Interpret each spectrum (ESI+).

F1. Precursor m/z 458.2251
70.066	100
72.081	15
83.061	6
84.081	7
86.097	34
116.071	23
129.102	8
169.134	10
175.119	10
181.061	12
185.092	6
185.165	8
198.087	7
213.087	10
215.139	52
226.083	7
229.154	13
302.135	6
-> Ion C19H32N5O8+, likely [M+H]+ of C19H31N5O8; structure open. RT 373 s.
Peak assignments: 302.135 = C12H20N3O6+; 229.154 = C11H21N2O3+; 226.083 = C9H12N3O4+; 215.139 = C10H19N2O3+; 213.087 = C9H13N2O4+; 198.087 = C8H12N3O3+; 185.165 = C10H21N2O+; 185.092 = C8H13N2O3+; 181.061 = C8H9N2O3+; 175.119 = C6H15N4O2+; 169.134 = C9H17N2O+; 129.102 = C6H13N2O+; 116.071 = C5H10NO2+; 86.097 = C5H12N+; 84.081 = C5H10N+; 83.061 = C4H7N2+; 72.081 = C4H10N+; 70.066 = C4H8N+
Possible structures for C19H31N5O8 [M+H]+ (probability): CC(C)C(NC(=O)C1CCCN1C(=O)C(CC(=O)O)NC(=O)C(N)CCC(N)=O)C(=O)O (in silico), p=11%; not listed, p=89%

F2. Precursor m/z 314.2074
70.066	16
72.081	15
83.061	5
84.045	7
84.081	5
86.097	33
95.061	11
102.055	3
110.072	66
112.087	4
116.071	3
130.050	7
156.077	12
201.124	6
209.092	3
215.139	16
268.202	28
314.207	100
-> Level 3: related to the [M+H]+ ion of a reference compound, CCCCCCCCC(=O)NC(Cc1c[nH]cn1)C(=O)O, with +H2O (+18.0106 Da). That gives C15H28N3O4+. The link is tentative. RT 381 s.
Peak assignments: 314.207 = precursor; 268.202 = C14H26N3O2+; 156.077 = C6H10N3O2+; 116.071 = C5H10NO2+; 112.087 = C5H10N3+; 110.072 = C5H8N3+; 102.055 = C4H8NO2+; 95.061 = C5H7N2+; 86.097 = C5H12N+; 84.081 = C5H10N+; 84.045 = C4H6NO+; 83.061 = C4H7N2+; 72.081 = C4H10N+; 70.066 = C4H8N+

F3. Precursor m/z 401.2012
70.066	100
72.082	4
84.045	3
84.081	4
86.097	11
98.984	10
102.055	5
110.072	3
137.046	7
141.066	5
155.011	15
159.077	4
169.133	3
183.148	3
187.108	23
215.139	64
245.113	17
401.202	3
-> Ion C17H29N4O7+, likely [M+H]+ of C17H28N4O7; structure open. RT 383 s.
Peak assignments: 401.202 = precursor; 245.113 = C10H17N2O5+; 215.139 = C10H19N2O3+; 187.108 = C8H15N2O3+; 159.077 = C6H11N2O3+; 141.066 = C6H9N2O2+; 137.046 = C5H5N4O+; 102.055 = C4H8NO2+; 86.097 = C5H12N+; 70.066 = C4H8N+
Possible structures for C17H28N4O7 [M+H]+ (probability): CC(C)C(NC(=O)C1CCCN1C(=O)C(CCC(=O)O)NC(=O)CN)C(=O)O (in silico), p=13%; not listed, p=87%

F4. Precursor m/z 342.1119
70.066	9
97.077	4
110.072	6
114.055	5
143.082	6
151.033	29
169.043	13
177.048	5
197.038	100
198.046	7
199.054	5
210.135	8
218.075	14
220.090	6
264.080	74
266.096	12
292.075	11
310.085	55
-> Ion C14H20N3O5S+, likely [M+H]+ of C14H19N3O5S; structure open. RT 392 s.
Peak assignments: 310.085 = C13H16N3O4S+; 292.075 = C13H14N3O3S+; 266.096 = C12H16N3O2S+; 264.080 = C12H14N3O2S+; 220.090 = C11H14N3S+; 218.075 = C11H12N3S+; 199.054 = C8H11N2O2S+; 197.038 = C8H9N2O2S+; 177.048 = C9H9N2S+; 169.043 = C7H9N2OS+; 151.033 = C7H7N2S+; 143.082 = C6H11N2O2+; 114.055 = C5H8NO2+; 110.072 = C5H8N3+; 97.077 = C5H9N2+; 70.066 = C4H8N+

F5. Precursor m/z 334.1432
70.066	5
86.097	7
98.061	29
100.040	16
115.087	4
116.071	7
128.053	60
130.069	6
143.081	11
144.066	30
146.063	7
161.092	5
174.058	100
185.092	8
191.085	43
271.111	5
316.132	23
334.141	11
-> Ion C13H24N3O5S+, likely [M+H]+ of C13H23N3O5S; structure open. Class: Carboxylic acids and derivatives. RT 400 s.
Peak assignments: 334.141 = precursor; 271.111 = C12H19N2O3S+; 191.085 = C7H15N2O2S+; 185.092 = C8H13N2O3+; 174.058 = C7H12NO2S+; 161.092 = C6H13N2O3+; 146.063 = C6H12NOS+; 144.066 = C6H10NO3+; 143.081 = C6H11N2O2+; 130.069 = C6H12NS+; 128.053 = C6H10NS+; 116.071 = C5H10NO2+; 115.087 = C5H11N2O+; 100.040 = C4H6NO2+; 98.061 = C5H8NO+; 86.097 = C5H12N+; 70.066 = C4H8N+
Possible structures for C13H23N3O5S [M+H]+ (probability): CC1(C)SC(CNC(=O)CCCC(N)C(=O)O)NC1C(=O)O (in silico), p=18%; not listed, p=82%

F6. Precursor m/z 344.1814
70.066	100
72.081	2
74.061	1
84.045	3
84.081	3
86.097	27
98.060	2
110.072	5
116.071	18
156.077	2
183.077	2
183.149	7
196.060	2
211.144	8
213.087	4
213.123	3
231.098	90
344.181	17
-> Ion C15H26N3O6+, likely [M+H]+ of C15H25N3O6; structure open. Class: Polypeptides. RT 419 s.
Peak assignments: 344.181 = precursor; 231.098 = C9H15N2O5+; 213.087 = C9H13N2O4+; 211.144 = C11H19N2O2+; 183.149 = C10H19N2O+; 116.071 = C5H10NO2+; 110.072 = C5H8N3+; 86.097 = C5H12N+; 70.066 = C4H8N+
Possible structures for C15H25N3O6 [M+H]+ (probability): Ile-Asp-Pro, CCC(C)C(N)C(=O)NC(CC(=O)O)C(=O)N1CCCC1C(=O)O, p=49%; Leu-Asp-Pro, CC(C)CC(N)C(=O)NC(CC(=O)O)C(=O)N1CCCC1C(=O)O, p=11%; not listed, p=40%

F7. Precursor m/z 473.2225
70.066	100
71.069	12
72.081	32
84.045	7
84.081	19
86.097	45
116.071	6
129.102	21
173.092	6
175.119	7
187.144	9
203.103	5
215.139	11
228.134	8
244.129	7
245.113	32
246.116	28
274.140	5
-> Ion C20H33N4O9+, likely [M+H]+ of C20H32N4O9; structure open. RT 440 s.
Peak assignments: 274.140 = C11H20N3O5+; 246.116 = C17H14N2+•; 245.113 = C10H17N2O5+; 244.129 = C10H18N3O4+; 228.134 = C10H18N3O3+; 215.139 = C10H19N2O3+; 203.103 = C8H15N2O4+; 187.144 = C9H19N2O2+; 175.119 = C6H15N4O2+; 173.092 = C7H13N2O3+; 129.102 = C6H13N2O+; 116.071 = C5H10NO2+; 86.097 = C5H12N+; 84.081 = C5H10N+; 84.045 = C4H6NO+; 72.081 = C4H10N+; 70.066 = C4H8N+
Possible structures for C20H32N4O9 [M+H]+ (probability): CC(C)C(NC(=O)C(CCC(=O)O)NC(=O)C(CCC(=O)O)NC(=O)C1CCCN1)C(=O)O (in silico), p=12%; not listed, p=88%

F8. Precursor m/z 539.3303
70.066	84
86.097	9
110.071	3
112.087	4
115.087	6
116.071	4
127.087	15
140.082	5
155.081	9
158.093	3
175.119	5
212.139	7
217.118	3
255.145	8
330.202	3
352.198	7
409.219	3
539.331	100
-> Ion formula probably C24H43N8O6+. RT 443 s.
Peak assignments: 539.331 = precursor; 409.219 = C18H29N6O5+; 352.198 = C16H26N5O4+; 330.202 = C15H28N3O5+; 255.145 = C11H19N4O3+; 212.139 = C10H18N3O2+; 175.119 = C6H15N4O2+; 158.093 = C6H12N3O2+; 155.081 = C7H11N2O2+; 140.082 = C6H10N3O+; 127.087 = C6H11N2O+; 116.071 = C5H10NO2+; 115.087 = C5H11N2O+; 112.087 = C5H10N3+; 86.097 = C5H12N+; 70.066 = C4H8N+
Possible structures for C24H42N8O6 [M+H]+ (probability): CC(C)CC(NC(=O)C1CCCN1)C(=O)NCC(=O)N1CCCC1C(=O)NC(CCCN=C(N)N)C(=O)O, p=9%; CCC(C)C(N)C(=O)N1CCCC1C(=O)NCC(=O)N1CCCC1C(=O)NC(CCCNC(=N)N)C(=O)O (in silico), p=8%; not listed, p=83%

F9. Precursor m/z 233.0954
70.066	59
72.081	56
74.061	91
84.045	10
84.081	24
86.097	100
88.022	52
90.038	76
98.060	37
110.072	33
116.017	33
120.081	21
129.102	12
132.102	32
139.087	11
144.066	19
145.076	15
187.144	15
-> The ion is C9H17N2O3S+. Class: Carboxylic acids and derivatives. RT 446 s.
Peak assignments: 145.076 = C9H9N2+; 144.066 = C6H10NO3+; 139.087 = C7H11N2O+; 132.102 = C6H14NO2+; 129.102 = C6H13N2O+; 120.081 = C8H10N+; 116.017 = C4H6NOS+; 98.060 = C5H8NO+; 90.038 = C3H8NS+; 88.022 = C3H6NS+; 86.097 = C5H12N+; 84.081 = C5H10N+; 84.045 = C4H6NO+; 74.061 = C3H8NO+; 72.081 = C4H10N+; 70.066 = C4H8N+

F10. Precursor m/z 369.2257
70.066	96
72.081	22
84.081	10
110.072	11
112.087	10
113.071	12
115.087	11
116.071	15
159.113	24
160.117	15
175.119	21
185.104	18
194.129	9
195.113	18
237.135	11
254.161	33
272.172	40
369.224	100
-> Ion C16H29N6O4+, likely [M+H]+ of C16H28N6O4; structure open. RT 447 s.
Peak assignments: 369.224 = precursor; 272.172 = C11H22N5O3+; 254.161 = C11H20N5O2+; 237.135 = C11H17N4O2+; 195.113 = C10H15N2O2+; 194.129 = C10H16N3O+; 185.104 = C7H13N4O2+; 175.119 = C6H15N4O2+; 159.113 = C7H15N2O2+; 116.071 = C5H10NO2+; 115.087 = C5H11N2O+; 113.071 = C5H9N2O+; 112.087 = C5H10N3+; 110.072 = C5H8N3+; 84.081 = C5H10N+; 72.081 = C4H10N+; 70.066 = C4H8N+

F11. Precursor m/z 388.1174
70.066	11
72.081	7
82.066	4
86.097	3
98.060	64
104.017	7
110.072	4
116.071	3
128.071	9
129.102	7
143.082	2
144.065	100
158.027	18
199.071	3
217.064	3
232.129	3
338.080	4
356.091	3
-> Ion C15H22N3O7S+, likely [M+H]+ of C15H21N3O7S; structure open. RT 449 s.
Peak assignments: 338.080 = C14H16N3O5S+; 158.027 = C6H8NO2S+; 144.065 = C6H10NO3+; 129.102 = C6H13N2O+; 128.071 = C6H10NO2+; 110.072 = C5H8N3+; 104.017 = C3H6NOS+; 98.060 = C5H8NO+; 72.081 = C4H10N+; 70.066 = C4H8N+

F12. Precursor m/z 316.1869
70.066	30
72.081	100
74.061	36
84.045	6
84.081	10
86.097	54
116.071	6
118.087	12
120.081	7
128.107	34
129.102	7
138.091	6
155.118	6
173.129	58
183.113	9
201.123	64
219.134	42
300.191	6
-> Ion C14H26N3O5+, likely [M+H]+ of C14H25N3O5; structure open. RT 450 s.
Peak assignments: 219.134 = C9H19N2O4+; 201.123 = C9H17N2O3+; 183.113 = C9H15N2O2+; 173.129 = C8H17N2O2+; 155.118 = C8H15N2O+; 138.091 = C8H12NO+; 129.102 = C6H13N2O+; 128.107 = C7H14NO+; 120.081 = C8H10N+; 118.087 = C5H12NO2+; 116.071 = C5H10NO2+; 86.097 = C5H12N+; 84.081 = C5H10N+; 84.045 = C4H6NO+; 74.061 = C3H8NO+; 72.081 = C4H10N+; 70.066 = C4H8N+

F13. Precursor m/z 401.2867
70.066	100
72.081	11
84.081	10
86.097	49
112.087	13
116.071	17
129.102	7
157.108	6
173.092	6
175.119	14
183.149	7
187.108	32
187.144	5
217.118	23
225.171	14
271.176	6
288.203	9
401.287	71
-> Ion C18H37N6O4+, likely [M+H]+ of C18H36N6O4; structure open. RT 451 s.
Peak assignments: 401.287 = precursor; 288.203 = C12H26N5O3+; 271.176 = C12H23N4O3+; 225.171 = C11H21N4O+; 217.118 = C9H17N2O4+; 187.108 = C8H15N2O3+; 183.149 = C10H19N2O+; 175.119 = C6H15N4O2+; 173.092 = C7H13N2O3+; 157.108 = C6H13N4O+; 129.102 = C6H13N2O+; 116.071 = C5H10NO2+; 112.087 = C5H10N3+; 86.097 = C5H12N+; 84.081 = C5H10N+; 72.081 = C4H10N+; 70.066 = C4H8N+

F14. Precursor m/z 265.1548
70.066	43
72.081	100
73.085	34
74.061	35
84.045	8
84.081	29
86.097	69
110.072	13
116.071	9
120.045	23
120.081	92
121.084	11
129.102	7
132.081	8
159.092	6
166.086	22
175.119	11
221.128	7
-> Ion C14H21N2O3+, likely [M+H]+ of C14H20N2O3; structure open. RT 462 s.
Peak assignments: 221.128 = C12H17N2O2+; 166.086 = C9H12NO2+; 159.092 = C10H11N2+; 132.081 = C9H10N+; 129.102 = C6H13N2O+; 120.081 = C8H10N+; 120.045 = C7H6NO+; 116.071 = C5H10NO2+; 86.097 = C5H12N+; 84.081 = C5H10N+; 84.045 = C4H6NO+; 74.061 = C3H8NO+; 72.081 = C4H10N+; 70.066 = C4H8N+

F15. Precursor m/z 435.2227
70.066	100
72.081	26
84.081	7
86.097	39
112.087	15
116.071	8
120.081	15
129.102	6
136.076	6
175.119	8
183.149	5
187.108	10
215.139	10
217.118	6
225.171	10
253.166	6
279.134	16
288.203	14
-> Ion C21H31N4O6+, likely [M+H]+ of C21H30N4O6; structure open. RT 467 s.
Peak assignments: 279.134 = C14H19N2O4+; 225.171 = C11H21N4O+; 217.118 = C9H17N2O4+; 215.139 = C10H19N2O3+; 187.108 = C8H15N2O3+; 183.149 = C10H19N2O+; 175.119 = C6H15N4O2+; 136.076 = C8H10NO+; 129.102 = C6H13N2O+; 120.081 = C8H10N+; 116.071 = C5H10NO2+; 112.087 = C5H10N3+; 86.097 = C5H12N+; 84.081 = C5H10N+; 72.081 = C4H10N+; 70.066 = C4H8N+

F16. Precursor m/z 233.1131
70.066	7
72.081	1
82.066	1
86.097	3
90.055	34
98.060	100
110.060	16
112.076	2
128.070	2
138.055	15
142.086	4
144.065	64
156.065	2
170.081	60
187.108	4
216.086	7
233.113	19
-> Level 3: related to the [M+H]+ ion of Gamma-Glutamylalanine, CC(NC(=O)CCC(N)C(=O)O)C(=O)O, with +CH2 (+14.0157 Da). Likely C9H16N2O5, observed as [M+H]+. Reads as one more CH2 (methylated form or homolog). The link is tentative. RT 477 s.
Peak assignments: 233.113 = precursor; 216.086 = C9H14NO5+; 187.108 = C8H15N2O3+; 170.081 = C8H12NO3+; 156.065 = C7H10NO3+; 144.065 = C6H10NO3+; 142.086 = C7H12NO2+; 128.070 = C6H10NO2+; 110.060 = C6H8NO+; 98.060 = C5H8NO+; 90.055 = C3H8NO2+; 82.066 = C5H8N+; 70.066 = C4H8N+

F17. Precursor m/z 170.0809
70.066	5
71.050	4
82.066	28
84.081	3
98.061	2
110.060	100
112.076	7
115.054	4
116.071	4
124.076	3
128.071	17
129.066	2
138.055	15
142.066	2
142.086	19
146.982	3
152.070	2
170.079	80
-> No annotation. RT 479 s.

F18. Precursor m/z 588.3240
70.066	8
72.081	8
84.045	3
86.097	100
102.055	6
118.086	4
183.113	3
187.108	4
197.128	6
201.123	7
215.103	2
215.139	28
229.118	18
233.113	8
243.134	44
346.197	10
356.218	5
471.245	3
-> Ion C26H46N5O10+, likely [M+H]+ of C26H45N5O10; structure open. RT 492 s.
Peak assignments: 356.218 = C17H30N3O5+; 346.197 = C15H28N3O6+; 243.134 = C11H19N2O4+; 233.113 = C9H17N2O5+; 229.118 = C10H17N2O4+; 215.139 = C10H19N2O3+; 201.123 = C9H17N2O3+; 197.128 = C10H17N2O2+; 118.086 = C5H12NO2+; 102.055 = C4H8NO2+; 86.097 = C5H12N+; 72.081 = C4H10N+; 70.066 = C4H8N+

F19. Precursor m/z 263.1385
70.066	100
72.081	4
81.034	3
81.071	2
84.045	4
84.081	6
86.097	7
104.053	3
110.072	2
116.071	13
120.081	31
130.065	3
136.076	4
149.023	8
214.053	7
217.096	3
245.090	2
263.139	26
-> The ion is C14H19N2O3+. RT 496 s.
Peak assignments: 263.139 = precursor; 149.023 = C8H5O3+; 120.081 = C8H10N+; 116.071 = C5H10NO2+; 86.097 = C5H12N+; 84.081 = C5H10N+; 70.066 = C4H8N+

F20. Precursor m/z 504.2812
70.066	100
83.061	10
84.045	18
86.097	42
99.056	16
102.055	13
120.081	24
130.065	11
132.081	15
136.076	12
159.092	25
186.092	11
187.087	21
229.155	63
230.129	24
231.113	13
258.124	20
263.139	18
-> Ion C25H38N5O6+, likely [M+H]+ of C25H37N5O6; structure open. RT 497 s.
Peak assignments: 263.139 = C14H19N2O3+; 258.124 = C14H16N3O2+; 231.113 = C13H15N2O2+; 230.129 = C13H16N3O+; 229.155 = C11H21N2O3+; 187.087 = C11H11N2O+; 186.092 = C12H12NO+; 159.092 = C10H11N2+; 136.076 = C8H10NO+; 132.081 = C9H10N+; 130.065 = C9H8N+; 120.081 = C8H10N+; 102.055 = C4H8NO2+; 99.056 = C4H7N2O+; 86.097 = C5H12N+; 84.045 = C4H6NO+; 83.061 = C4H7N2+; 70.066 = C4H8N+

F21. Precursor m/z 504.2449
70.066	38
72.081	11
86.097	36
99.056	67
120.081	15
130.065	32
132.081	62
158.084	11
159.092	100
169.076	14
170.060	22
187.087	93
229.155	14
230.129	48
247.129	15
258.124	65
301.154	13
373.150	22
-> Ion C24H34N5O7+, likely [M+H]+ of C24H33N5O7; structure open. RT 499 s.
Peak assignments: 373.150 = C18H21N4O5+; 301.154 = C15H19N5O2+•; 258.124 = C14H16N3O2+; 247.129 = C10H19N2O5+; 230.129 = C13H16N3O+; 229.155 = C11H21N2O3+; 187.087 = C11H11N2O+; 170.060 = C11H8NO+; 169.076 = C11H9N2+; 159.092 = C10H11N2+; 158.084 = C10H10N2+•; 132.081 = C9H10N+; 130.065 = C9H8N+; 120.081 = C8H10N+; 99.056 = C4H7N2O+; 86.097 = C5H12N+; 72.081 = C4H10N+; 70.066 = C4H8N+

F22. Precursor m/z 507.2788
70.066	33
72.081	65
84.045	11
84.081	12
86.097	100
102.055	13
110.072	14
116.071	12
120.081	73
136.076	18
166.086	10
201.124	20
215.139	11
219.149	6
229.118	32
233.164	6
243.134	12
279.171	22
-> Ion C25H39N4O7+, likely [M+H]+ of C25H38N4O7; structure open. RT 501 s.
Peak assignments: 279.171 = C15H23N2O3+; 243.134 = C11H19N2O4+; 229.118 = C10H17N2O4+; 219.149 = C13H19N2O+; 215.139 = C10H19N2O3+; 201.124 = C9H17N2O3+; 166.086 = C9H12NO2+; 136.076 = C8H10NO+; 120.081 = C8H10N+; 116.071 = C5H10NO2+; 110.072 = C5H8N3+; 102.055 = C4H8NO2+; 86.097 = C5H12N+; 84.081 = C5H10N+; 84.045 = C4H6NO+; 72.081 = C4H10N+; 70.066 = C4H8N+

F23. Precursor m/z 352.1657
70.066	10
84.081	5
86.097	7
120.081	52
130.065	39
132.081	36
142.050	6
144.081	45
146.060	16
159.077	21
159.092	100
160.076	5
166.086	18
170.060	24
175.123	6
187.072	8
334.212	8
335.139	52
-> Level 3: C20H21N3O3 | [M+H]+ | Trp-Phe or isomer | NC(Cc1c[nH]c2ccccc12)C(=O)NC(Cc1ccccc1)C(=O)O. RT 502 s.
Peak assignments: 335.139 = C20H19N2O3+; 170.060 = C11H8NO+; 166.086 = C9H12NO2+; 160.076 = C10H10NO+; 159.092 = C10H11N2+; 146.060 = C9H8NO+; 144.081 = C10H10N+; 132.081 = C9H10N+; 130.065 = C9H8N+; 120.081 = C8H10N+

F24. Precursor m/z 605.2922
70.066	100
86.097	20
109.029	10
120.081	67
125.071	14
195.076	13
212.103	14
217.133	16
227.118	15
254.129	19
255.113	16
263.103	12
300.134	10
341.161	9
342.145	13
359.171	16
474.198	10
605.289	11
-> Ion C28H41N6O9+, likely [M+H]+ of C28H40N6O9; structure open. RT 502 s.
Peak assignments: 605.289 = precursor; 474.198 = C22H28N5O7+; 300.134 = C16H18N3O3+; 263.103 = C13H15N2O4+; 255.113 = C15H15N2O2+; 254.129 = C15H16N3O+; 227.118 = C14H15N2O+; 217.133 = C13H17N2O+; 212.103 = C9H14N3O3+; 195.076 = C9H11N2O3+; 125.071 = C6H9N2O+; 120.081 = C8H10N+; 109.029 = C6H5O2+; 86.097 = C5H12N+; 70.066 = C4H8N+

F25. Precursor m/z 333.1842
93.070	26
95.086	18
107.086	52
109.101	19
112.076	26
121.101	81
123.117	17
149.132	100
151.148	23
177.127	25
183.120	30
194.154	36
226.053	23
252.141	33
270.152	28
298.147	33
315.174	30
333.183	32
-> Ion C15H29N2O4S+, likely [M+H]+ of C15H28N2O4S; structure open. RT 504 s.
Peak assignments: 333.183 = precursor; 315.174 = C15H27N2O3S+; 298.147 = C15H24NO3S+; 270.152 = C14H24NO2S+; 252.141 = C14H22NOS+; 194.154 = C12H20NO+; 183.120 = C11H19S+; 177.127 = C12H17O+; 151.148 = C11H19+; 149.132 = C11H17+; 123.117 = C9H15+; 121.101 = C9H13+; 112.076 = C6H10NO+; 109.101 = C8H13+; 107.086 = C8H11+; 95.086 = C7H11+; 93.070 = C7H9+

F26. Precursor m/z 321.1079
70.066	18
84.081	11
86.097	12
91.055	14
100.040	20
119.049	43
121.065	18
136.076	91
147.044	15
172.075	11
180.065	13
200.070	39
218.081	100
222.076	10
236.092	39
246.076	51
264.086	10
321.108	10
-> Formula only (level 4): C15H16N2O6, [M+H]+. RT 505 s.
Peak assignments: 321.108 = precursor; 246.076 = C13H12NO4+; 236.092 = C12H14NO4+; 222.076 = C11H12NO4+; 218.081 = C12H12NO3+; 200.070 = C12H10NO2+; 180.065 = C9H10NO3+; 172.075 = C11H10NO+; 147.044 = C9H7O2+; 136.076 = C8H10NO+; 121.065 = C8H9O+; 119.049 = C8H7O+; 100.040 = C4H6NO2+; 91.055 = C7H7+; 86.097 = C5H12N+; 84.081 = C5H10N+; 70.066 = C4H8N+

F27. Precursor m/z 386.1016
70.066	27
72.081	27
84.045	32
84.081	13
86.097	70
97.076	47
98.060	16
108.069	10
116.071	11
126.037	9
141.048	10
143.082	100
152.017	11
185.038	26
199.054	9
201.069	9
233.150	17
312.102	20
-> Ion C15H20N3O7S+, likely [M+H]+ of C15H19N3O7S; structure open. RT 510 s.
Peak assignments: 312.102 = C13H18N3O4S+; 201.069 = C8H13N2O2S+; 199.054 = C8H11N2O2S+; 152.017 = C7H6NOS+; 143.082 = C6H11N2O2+; 141.048 = C6H9N2S+; 126.037 = C6H8NS+; 116.071 = C5H10NO2+; 108.069 = C6H8N2+•; 98.060 = C5H8NO+; 97.076 = C5H9N2+; 86.097 = C5H12N+; 84.081 = C5H10N+; 84.045 = C4H6NO+; 72.081 = C4H10N+; 70.066 = C4H8N+
Possible structures (probability): COC1(NC(=O)CCCC(N)C(=O)O)C(=O)N2C3=C(COC3=O)CSC21 as [M+H]+, p=8%; NC(CCCC(=O)NC1C(=O)N2C(C(=O)O)=C(C3CO3)CSC12)C(=O)O as [M+H]+, p=6%; COC1(NC(=O)CCCC(N)C(=O)O)C(=O)N2C(C(=O)O)=C(CO)CSC21 as [M+H-H2O]+, p=3%; not listed, p=83%

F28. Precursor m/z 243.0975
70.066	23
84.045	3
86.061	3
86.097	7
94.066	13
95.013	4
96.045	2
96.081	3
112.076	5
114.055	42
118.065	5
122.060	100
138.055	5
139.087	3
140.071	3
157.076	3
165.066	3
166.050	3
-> The ion is C10H15N2O5+. RT 513 s.
Peak assignments: 138.055 = C7H8NO2+; 122.060 = C7H8NO+; 118.065 = C8H8N+; 114.055 = C5H8NO2+; 112.076 = C6H10NO+; 94.066 = C6H8N+; 86.097 = C5H12N+; 70.066 = C4H8N+

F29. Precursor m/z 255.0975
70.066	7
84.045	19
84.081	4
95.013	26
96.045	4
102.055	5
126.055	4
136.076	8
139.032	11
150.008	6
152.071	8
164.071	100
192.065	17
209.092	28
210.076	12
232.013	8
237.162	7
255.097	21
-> The ion is C11H15N2O5+. RT 513 s.
Peak assignments: 255.097 = precursor; 210.076 = C10H12NO4+; 209.092 = C10H13N2O3+; 192.065 = C10H10NO3+; 164.071 = C9H10NO2+; 152.071 = C8H10NO2+; 136.076 = C8H10NO+; 102.055 = C4H8NO2+; 95.013 = C5H3O2+; 84.081 = C5H10N+; 84.045 = C4H6NO+; 70.066 = C4H8N+

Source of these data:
Species: Streptomyces clavuligerus
Instrument: Q Exactive
Study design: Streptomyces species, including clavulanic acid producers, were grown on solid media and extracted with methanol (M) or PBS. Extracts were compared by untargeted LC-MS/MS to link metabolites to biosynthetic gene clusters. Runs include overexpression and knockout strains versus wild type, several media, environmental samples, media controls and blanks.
Sample: extract: methanol; genotype: nocE overexpression
Data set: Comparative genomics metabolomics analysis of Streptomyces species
Keywords: Clavulanic acid, Streptomyces, Microbial metabolomics
MassIVE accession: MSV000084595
